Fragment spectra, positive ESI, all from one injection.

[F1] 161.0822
(68.050,41) [C4H6N+], (79.029,22) [C4H3N2+], (93.045,67) [C5H5N2+], (95.060,21) [C5H7N2+], (96.044,24), (119.061,21) [C7H7N2+], (120.056,99) [C6H6N3+], (121.064,26) [C6H7N3+•], (134.071,19) [C7H8N3+], (161.082,100) [precursor]
Call: Ion formula C8H9N4+; adduct and structure open. RT = 2 s

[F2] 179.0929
(68.050,6) [C4H6N+], (95.060,27) [C5H7N2+], (120.056,4), (137.083,100) [C6H9N4+], (138.087,8), (161.082,3), (179.093,12) [precursor]
Call: Ion formula C8H11N4O+; adduct and structure open. RT = 3 s

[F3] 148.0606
(84.044,100) [C4H6NO+], (84.081,27), (85.048,6), (102.055,31) [C4H8NO2+], (130.050,29) [C5H8NO3+], (130.086,11), (148.061,6) [precursor]
Call: glutamic acid, C5H9NO4, [M+H]+, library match (level 2). SMILES O=C(O)C(N)CCC(=O)O. RT = 17 s

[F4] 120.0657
(56.050,51) [C3H6N+], (74.060,100) [C3H8NO+], (75.064,5), (84.044,4), (102.055,28) [C4H8NO2+], (120.066,7) [precursor]
Call: Ion C4H10NO3+, likely [M+H]+ of C4H9NO3; structure open. RT = 17 s.
Possible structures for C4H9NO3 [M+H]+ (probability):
- threonine, CC(O)C(N)C(=O)O, p=0.16
- other, p=0.84

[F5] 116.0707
(70.065,100) [C4H8N+], (71.069,6), (72.081,17) [C4H10N+], (74.024,11) [C2H4NO2+], (116.071,29) [precursor]
Call: Ion formula C5H10NO2+; adduct and structure open. Possibly formed in the source. RT = 17 s

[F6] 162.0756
(60.045,73) [C2H6NO+], (60.081,70) [C3H10N+], (84.045,61) [C4H6NO+], (85.028,72) [C4H5O2+], (100.039,42) [C4H6NO2+], (102.055,71) [C4H8NO2+], (103.039,100) [C4H7O3+], (106.050,71) [C3H8NO3+], (116.071,41) [C5H10NO2+], (139.982,90)
Call: Ion formula C6H12NO4+; adduct and structure open. RT = 17 s.
Possible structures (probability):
- Glucosamine, NC1C(O)OC(CO)C(O)C1O as [M+H-H2O]+, p=0.11
- 2-amino-6-(hydroxymethyl)oxane-3,4,5-triol, NC1OC(CO)C(O)C(O)C1O as [M+H-H2O]+, p=0.08
- 3-amino-3-deoxy-glucopyranose, NC1C(O)C(O)OC(CO)C1O as [M+H-H2O]+, p=0.06
- 4-amino-6,8-dioxabicyclo[3.2.1]octane-2,3-diol, NC1C2OCC(O2)C(O)C1O as [M+H]+, p=0.04
- 6-(aminomethyl)oxane-2,3,4,5-tetrol, NCC1OC(O)C(O)C(O)C1O as [M+H-H2O]+, p=0.03
- other, p=0.68

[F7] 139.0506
(81.045,10), (84.081,3), (93.045,9) [C5H5N2+], (95.060,22) [C5H7N2+], (121.040,83) [C6H5N2O+], (122.043,7), (122.071,7), (139.050,100) [precursor]
Call: [M+H]+ of Urocanic acid (C6H6N2O2); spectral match. O=C(O)C=Cc1c[nH]cn1. RT = 18 s

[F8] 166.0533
(56.050,22) [C3H6N+], (74.024,100) [C2H4NO2+], (75.027,24), (102.055,18) [C4H8NO2+], (149.027,16) [C5H9O3S+], (166.053,11) [precursor]
Call: Level 2: Methionine sulfoxide | C5H11NO3S | [M+H]+ | CS(=O)CCC(N)C(=O)O. RT = 18 s

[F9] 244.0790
(70.065,9) [C4H8N+], (84.045,3) [C4H6NO+], (84.081,6) [C5H10N+], (104.107,43) [C5H14NO+], (105.110,3), (112.051,3), (116.071,9) [C5H10NO2+], (226.069,16) [C8H13NNaO5+], (227.103,6), (244.079,100) [precursor]
Call: Ion C8H15NNaO6+, likely [M+Na]+ of C8H15NO6; structure open. RT = 19 s.
Possible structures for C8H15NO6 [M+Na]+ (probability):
- C=C(O)NC1C(O)OC(CO)C(O)C1O, p=0.09
- N-Acetyl-D-Mannosamine, CC(=O)NC(C=O)C(O)C(O)C(O)CO, p=0.04
- other, p=0.87

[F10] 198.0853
(137.069,4) [C5H10N2NaO+], (138.053,54) [C5H9NNaO2+], (139.056,3), (153.064,65) [C5H10N2NaO2+], (154.067,5), (155.079,20) [C5H12N2NaO2+], (180.075,3) [C6H11N3NaO2+], (181.058,38) [C6H10N2NaO3+], (182.062,3), (198.085,100) [precursor]
Call: Neutral formula C6H13N3O3 ([M+Na]+); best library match Citrulline, SMILES O=C(O)C(N)CCCNC(N)=O. RT = 19 s

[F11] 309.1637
(84.081,100) [C5H10N+], (128.071,87) [C6H10NO2+], (130.086,46) [C6H12NO2+], (170.063,28), (188.074,41), (225.123,73) [C11H17N2O3+], (226.014,33), (273.144,50) [C12H21N2O5+], (274.035,31), (309.165,46) [precursor]
Call: C12H24N2O7, [M+H]+: fructosyl-lysine or an isomer (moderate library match). NC(CCCCNCC(=O)C(O)C(O)C(O)CO)C(=O)O. RT = 22 s

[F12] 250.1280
(72.081,27) [C4H10N+], (84.081,18) [C5H10N+], (131.058,12), (168.102,27) [C9H14NO2+], (186.113,100) [C9H16NO3+], (204.123,32) [C9H18NO4+], (214.108,59) [C10H16NO4+], (216.087,24) [C9H14NO5+], (232.118,98) [C10H18NO5+], (234.097,24) [C9H16NO6+]
Call: Ion C10H20NO6+, likely [M+H]+ of C10H19NO6; structure open. RT = 23 s.
Possible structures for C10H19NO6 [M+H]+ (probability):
- CC(C)C(NCC1(O)OCC(O)C1O)C(=O)O (in silico), p=0.14
- CC(C)C(NCC(=O)C(O)C(O)CO)C(=O)O, p=0.13
- O=C(O)CCCCNCC1(O)OCC(O)C1O, p=0.04
- other, p=0.69

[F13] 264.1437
(86.096,29) [C5H12N+], (122.071,67), (131.058,15), (144.048,17), (182.118,23) [C10H16NO2+], (200.128,100) [C10H18NO3+], (201.132,13), (218.139,25) [C10H20NO4+], (228.123,58) [C11H18NO4+], (246.133,75) [C11H20NO5+]
Call: Ion C11H22NO6+, likely [M+H]+ of C11H21NO6; structure open. Likely class: Carboxylic acids and derivatives. RT = 26 s.
Possible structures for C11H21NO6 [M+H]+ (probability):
- CC(C)CC(NCC(=O)C(O)C(O)CO)C(=O)O, p=0.19
- CC(C)CC(NCC1(O)OCC(O)C1O)C(=O)O (in silico), p=0.06
- other, p=0.75

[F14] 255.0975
(69.034,8) [C4H5O+], (86.096,25) [C5H12N+], (121.040,12) [C6H5N2O+], (126.022,48), (132.102,26), (139.050,74) [C6H7N2O2+], (220.064,7), (237.087,7) [C11H13N2O4+], (238.073,6), (255.097,100) [precursor]
Call: Best ion formula, uncertain: C11H15N2O5+. RT = 27 s

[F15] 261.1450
(72.081,7) [C4H10N+], (84.081,14) [C5H10N+], (86.096,100) [C5H12N+], (87.100,7), (129.102,6) [C6H13N2O+], (130.050,4) [C5H8NO3+], (130.086,5) [C6H12NO2+], (132.102,5), (148.061,17) [C5H10NO4+], (261.144,8) [precursor]
Call: C11H20N2O5, seen as [M+H]+. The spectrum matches Leu-Glu, CC(C)CC(N)C(=O)NC(CCC(=O)O)C(=O)O (MSI level 2). Regioisomers cannot be ruled out by MS2. RT = 29 s

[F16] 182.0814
(91.054,7) [C7H7+], (113.964,4), (119.049,21) [C8H7O+], (123.044,37) [C7H7O2+], (136.076,100) [C8H10NO+], (137.079,10), (147.044,19) [C9H7O2+], (165.055,39) [C9H9O3+], (166.058,4), (182.081,4) [precursor]
Call: [M+H]+, C9H11NO3, NC(Cc1ccc(O)cc1)C(=O)O, Tyrosine [level 2]. RT = 30 s

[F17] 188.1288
(69.070,7) [C5H9+], (72.081,15) [C4H10N+], (74.060,9) [C3H8NO+], (84.081,8) [C5H10N+], (86.060,11) [C4H8NO+], (86.096,80) [C5H12N+], (130.087,6) [C6H12NO2+], (142.123,100) [C8H16NO+], (143.127,10), (144.102,9) [C7H14NO2+]
Call: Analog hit: Gly-Ile | CCC(C)C(NC(=O)CN)C(=O)O | [M+H]+ | delta -0.9952 | +CH -N. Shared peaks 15, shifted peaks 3. Formula C9H17NO3, [M+H]+. The formula is firmer than the structure. RT = 30 s

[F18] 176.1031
(60.056,20), (70.065,78) [C4H8N+], (113.071,66) [C5H9N2O+], (114.055,13) [C5H8NO2+], (115.087,22) [C5H11N2O+], (116.071,31) [C5H10NO2+], (130.098,8) [C5H12N3O+], (159.076,100) [C6H11N2O3+], (160.077,14), (172.953,14)
Call: [M+H]+ of Citrulline (C6H13N3O3); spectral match. NC(=O)NCCCC(N)C(=O)O. RT = 31 s

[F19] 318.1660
(72.081,45) [C4H10N+], (86.097,100) [C5H12N+], (143.120,13), (157.134,33) [C8H17N2O+], (171.149,16) [C9H19N2O+], (173.092,10) [C7H13N2O3+], (173.131,21), (185.129,10) [C9H17N2O2+], (185.165,10) [C10H21N2O+], (201.124,13) [C9H17N2O3+]
Call: Ion C13H24N3O6+, likely [M+H]+ of C13H23N3O6; structure open. RT = 32 s

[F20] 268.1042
(70.065,13) [C4H8N+], (84.081,16) [C5H10N+], (86.097,13), (110.071,14) [C5H8N3+], (120.081,73) [C8H10N+], (136.076,13) [C8H10NO+], (137.046,18) [C5H5N4O+], (152.057,100) [C5H6N5O+], (153.041,28) [C5H5N4O2+], (182.081,18)
Call: Ion C10H14N5O4+, likely [M+H]+ of C10H13N5O4; structure open. Likely class: Purine nucleosides. RT = 33 s.
Possible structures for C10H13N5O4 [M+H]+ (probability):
- 2'-Deoxyguanosine, N=c1nc(O)c2ncn(C3CC(O)C(CO)O3)c2[nH]1, p=0.34
- other, p=0.66

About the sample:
Species: Mus musculus
Instrument: Q-Exactive
Preparation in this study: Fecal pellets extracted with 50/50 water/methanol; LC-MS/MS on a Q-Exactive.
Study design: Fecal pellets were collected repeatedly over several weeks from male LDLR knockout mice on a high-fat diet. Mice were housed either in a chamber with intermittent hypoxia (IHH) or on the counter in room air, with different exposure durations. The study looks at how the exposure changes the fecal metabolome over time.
Cage: 2
Setting: In chamber
Latitude and longitude as deposited: 32.84 N, 117.26 W
Dose: 8 weeks
Extract: 50/50 water/methanol
Genotype: LDLR knockout
Material: feces
Treatment: intermittent hypoxia (IHH)
Time: collection 17
Medium: high-fat diet
Study: Mouse Fecal Metabolites
Repository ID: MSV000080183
